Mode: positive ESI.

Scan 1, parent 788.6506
Strong | 184.0732 [C5H15NO4P+]
Medium | 104.1073 [C5H14NO+], 132.1021 [C6H14NO2+], 168.0784 [C5H15NO3P+], 185.0772, 786.6227
Weak | 86.0966, 785.6232, 788.6475 [C45H91NO7P+ (precursor)]
-> [M+H]+ of PC O-37:1, C45H90NO7P (rule-based lipid annotation). Eluted at 17.8 min.

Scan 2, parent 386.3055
Strong | 386.3050 [C25H40NO2+ (precursor)]
Medium | 81.0707 [C6H9+], 95.0856 [C7H11+], 105.0697 [C8H9+], 107.0858 [C8H11+], 109.1015 [C8H13+], 119.0850 [C9H11+], 121.1011 [C9H13+], 123.1174 [C9H15+], 131.0858 [C10H11+], 133.1005 [C10H13+], 135.1166 [C10H15+], 137.1328 [C10H17+], 149.1329 [C11H17+], 151.0752 [C9H11O2+], 163.1473 [C12H19+], 191.1791 [C14H23+], 369.2797 [C25H37O2+ (loss of NH3)]
-> Ion formula C25H40NO2+; adduct and structure open. Eluted at 15.6 min.

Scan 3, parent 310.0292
Strong | 172.0626 [C10H8N2O+•], 189.0891 [C10H11N3O+•], 250.9809 [C10H8BrN2O+ (loss of CH5N3)], 252.9789, 310.0292 [C11H13BrN5O+ (precursor)]
Medium | 144.0677, 171.0549 [C10H7N2O+], 173.0659, 188.0814 [C10H10N3O+], 231.1108, 251.9842
Weak | 143.0601, 214.0845, 265.9921 [C10H9BrN3O+ (loss of CH4N2)], 267.9907
-> Ion C11H13BrN5O+, likely [M+H]+ of C11H12BrN5O; structure open. Class: Carboxylic acids and derivatives. Eluted at 2.6 min.
Ranked candidates for C11H12BrN5O [M+H]+: 0.18 Monobromoisophakellin, NC1=NC23CCCN2C(=O)c2[nH]cc(Br)c2C3N1; 0.09 monobromophakellin, NC1=NC23CCCN2C(=O)c2cc(Br)cn2C3N1; 0.07 NC1=NC2n3c(Br)ccc3C(=O)N3CCCC23N1; 0.03 NC1=NC2c3cc(Br)[nH]c3C(=O)N3CCCC23N1 (in silico); 0.63 other

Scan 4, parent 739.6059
Strong | 381.2975 [C21H42NaO4+]
Medium | 184.0731 [C9H12O4+•], 382.3006
-> Ion formula C42H84NaO8+; adduct and structure open. Eluted at 15.4 min.

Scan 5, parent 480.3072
Strong | 325.2733 [C20H37O3+], 480.3081 [C23H47NO7P+ (precursor)]
Medium | 76.0756 [C3H10NO+], 326.2764, 462.2971 [C23H45NO6P+ (loss of H2O)]
Weak | 69.0700, 81.0703, 83.0855, 95.0852 [C7H11+], 104.1064, 109.1008, 121.1008, 156.0417 [C3H11NO4P+], 171.9394, 173.9364, 230.0780 [C6H17NO6P+], 308.2955, 463.3013
-> Ion C23H47NO7P+, likely [M+H]+ of C23H46NO7P; structure open. Eluted at 9.4 min.
Ranked candidates for C23H46NO7P [M+H]+: 0.15 CCCCCCCC=CCCCCCCCC(=O)OCC(O)COP(=O)(O)OCCNC (in silico); 0.04 CCCCCCC1CC1CCCCCCCC(=O)OCC(O)COP(=O)(O)OCCNC (in silico); 0.81 other

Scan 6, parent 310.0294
Strong | 172.0629 [C10H8N2O+•], 189.0894 [C10H11N3O+•], 250.9812 [C10H8BrN2O+ (loss of CH5N3)], 252.9792, 310.0295 [C11H13BrN5O+ (precursor)]
Medium | 144.0680, 171.0550 [C10H7N2O+], 173.0658, 188.0817 [C10H10N3O+], 214.0846, 231.1113 [C11H13N5O+•], 251.9843
Weak | 143.0602, 190.0924, 253.9828, 265.9921 [C10H9BrN3O+ (loss of CH4N2)], 267.9913
-> Ion formula C11H13BrN5O+; adduct and structure open. Class: Carboxylic acids and derivatives. Eluted at 2.1 min.

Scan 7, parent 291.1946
Strong | 249.1842 [C16H25O2+ (loss of C2H2O)], 291.1950 [C18H27O3+ (precursor)]
Medium | 233.1531 [C15H21O2+ (loss of C3H6O)], 234.1567, 250.1876
Weak | 217.1584 [C15H21O+ (loss of C3H6O2)]
-> Ion formula C18H27O3+; adduct and structure open. Eluted at 9.5 min.

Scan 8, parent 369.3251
Strong | 369.3264 [C25H41N2+ (precursor)]
Medium | 121.1017 [C9H13+], 171.9384, 173.9366, 178.1587 [C12H20N+], 192.1741 [C13H22N+], 326.2836 [C23H36N+ (loss of C2H5N)]
Weak | 312.2692 [C22H34N+ (loss of C3H7N)]
-> Ion C25H41N2+, likely [M+H]+ of C25H40N2; structure open. Eluted at 7.2 min.
Ranked candidates for C25H40N2 [M+H]+: 0.30 Haliclonadiamine, C1=CC2C(CC3CCCCC32)NCCCNC2CC3CCCCC3C2C=C1; 0.08 1,3-bis(1-tricyclo[5.3.1.03,9]undecanyl)imidazolidine, C1CC2CC3CC(N4CCN(C56CC7CCCC(C5)C(C7)C6)C4)(C2)CC3C1; 0.06 1,4-bis(2-adamantyl)-1,4-diazepane, C1CN(C2C3CC4CC(C3)CC2C4)CCN(C2C3CC4CC(C3)CC2C4)C1; 0.56 other

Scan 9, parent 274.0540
Strong | 86.0963 [C5H12N+], 274.0545 [C10H17BrN3O+ (precursor)]
Medium | 103.1227 [C5H15N2+], 129.1019 [C6H13N2O+], 171.9390, 173.9365, 257.0273 [C10H14BrN2O+ (loss of NH3)], 259.0257
Weak | 112.0758 [C6H10NO+]
-> Ion C10H17BrN3O+, likely [M+H]+ of C10H16BrN3O; structure open. Eluted at 4.2 min.
Ranked candidates for C10H16BrN3O [M+H]+: 0.21 NCCCCCNC(=O)c1cc(Br)c[nH]1 (in silico); 0.79 other

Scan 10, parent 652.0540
Strong | 175.0973 [C9H11N4+], 214.1082, 243.0980, 244.1298, 256.1302, 273.1564, 335.1570, 444.0890, 446.0867, 632.0472 [C19H20BrFN9O10+ (loss of HF)], 634.0455 [C19H19BrF2N9O9+ (loss of H2O)], 636.0443, 652.0547 [C19H21BrF2N9O10+ (precursor)]
Medium | 239.1036, 309.1779, 633.0494, 635.0474, 650.0578
-> Ion C19H21BrF2N9O10+; neutral C19H20BrF2N9O10, RDBE 13; structure open. Eluted at 5.5 min.

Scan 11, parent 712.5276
Strong | 184.0734 [C5H15NO4P+]
Medium | 185.0764, 388.2055, 712.5277 [C40H75NO7P+ (precursor)]
Weak | 86.0972, 115.0877, 125.0000 [C2H6O4P+], 168.0793, 709.6112
-> Lipid: PC O-32:4 (C40H74NO7P, [M+H]+). Eluted at 17.6 min.

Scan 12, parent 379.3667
Strong | 379.3684 [C24H47N2O+ (precursor)]
Medium | 72.0808 [C4H10N+], 84.0809 [C5H10N+], 138.1273 [C9H16N+], 169.1696 [C10H21N2+]
Weak | 69.0696 [C5H9+], 70.0654 [C4H8N+], 86.0967 [C5H12N+], 98.0966 [C6H12N+], 100.1121 [C6H14N+], 109.1013 [C8H13+], 149.1315 [C11H17+], 171.9391, 173.9369, 290.2857, 361.3589 [C24H45N2+ (loss of H2O)], 362.3613
-> Ion C24H47N2O+, likely [M+H]+ of C24H46N2O; structure open. Eluted at 7.2 min.

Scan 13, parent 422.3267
Strong | 150.0769 [C6H8N5+], 422.3270 [C26H40N5+ (precursor)]
Medium | 81.0697 [C6H9+], 95.0857 [C7H11+], 107.0853 [C8H11+], 109.1009 [C8H13+], 121.1008 [C9H13+], 149.1321 [C11H17+], 151.0794, 163.1476 [C12H19+], 173.9363
Weak | 93.0695 [C7H9+], 123.1168, 135.1164 [C10H15+], 171.9386
-> Ion C26H40N5+, likely [M]+ of C26H40N5; structure open. Eluted at 9.9 min.
Ranked candidates for C26H40N5 [M]+: 0.17 CC(=CC[n+]1cn(C)c2ncnc(N)c21)CCC1(C)C(C)CCC2(C)C(C)=CCCC21; 0.13 CC(=CCn1c[n+](C)c2ncnc(N)c21)CCC1(C)C2=CCCC(C)(C)C2CCC1C; 0.12 CC(=CCn1c[n+](C)c2c(N)ncnc21)CCC1(C)C(C)CCC2(C)C(C)=CCCC21; 0.07 agelasine D, C=C1CCC2C(C)(C)CCCC2(C)C1CCC(C)=CCn1c[n+](C)c2ncnc(N)c21; 0.07 CC(=CC[N+]1=CN(C)c2nncc(N)c21)CCC1(C)C2=CCCC(C)(C)C2CCC1C; 0.44 other

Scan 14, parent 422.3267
Strong | 150.0769 [C6H8N5+], 422.3275 [C26H40N5+ (precursor)]
Medium | 95.0854 [C7H11+], 107.0853 [C8H11+], 121.1008 [C9H13+], 151.0793
Weak | 93.0699, 109.1010 [C8H13+]
-> Ion C26H40N5+, likely [M]+ of C26H40N5; structure open. Eluted at 9.4 min.
Ranked candidates for C26H40N5 [M]+: 0.17 CC(=CC[n+]1cn(C)c2ncnc(N)c21)CCC1(C)C(C)CCC2(C)C(C)=CCCC21; 0.13 CC(=CCn1c[n+](C)c2ncnc(N)c21)CCC1(C)C2=CCCC(C)(C)C2CCC1C; 0.12 CC(=CCn1c[n+](C)c2c(N)ncnc21)CCC1(C)C(C)CCC2(C)C(C)=CCCC21; 0.07 agelasine D, C=C1CCC2C(C)(C)CCCC2(C)C1CCC(C)=CCn1c[n+](C)c2ncnc(N)c21; 0.07 CC(=CC[N+]1=CN(C)c2nncc(N)c21)CCC1(C)C2=CCCC(C)(C)C2CCC1C; 0.44 other

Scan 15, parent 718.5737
Strong | 184.0732 [C5H15NO4P+]
Medium | 718.5757 [C40H81NO7P+ (precursor)]
Weak | 86.0964, 124.9995, 185.0764
-> Ion C40H81NO7P+, likely [M+H]+ of C40H80NO7P; structure open. Eluted at 15.0 min.

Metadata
Sample origin: Agelas (sponge)
Material: frozen sponge tissue
Method: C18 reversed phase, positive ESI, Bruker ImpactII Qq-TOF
Setting: Solomon Islands
Extract: dichloromethane-methanol (1:1)
Title: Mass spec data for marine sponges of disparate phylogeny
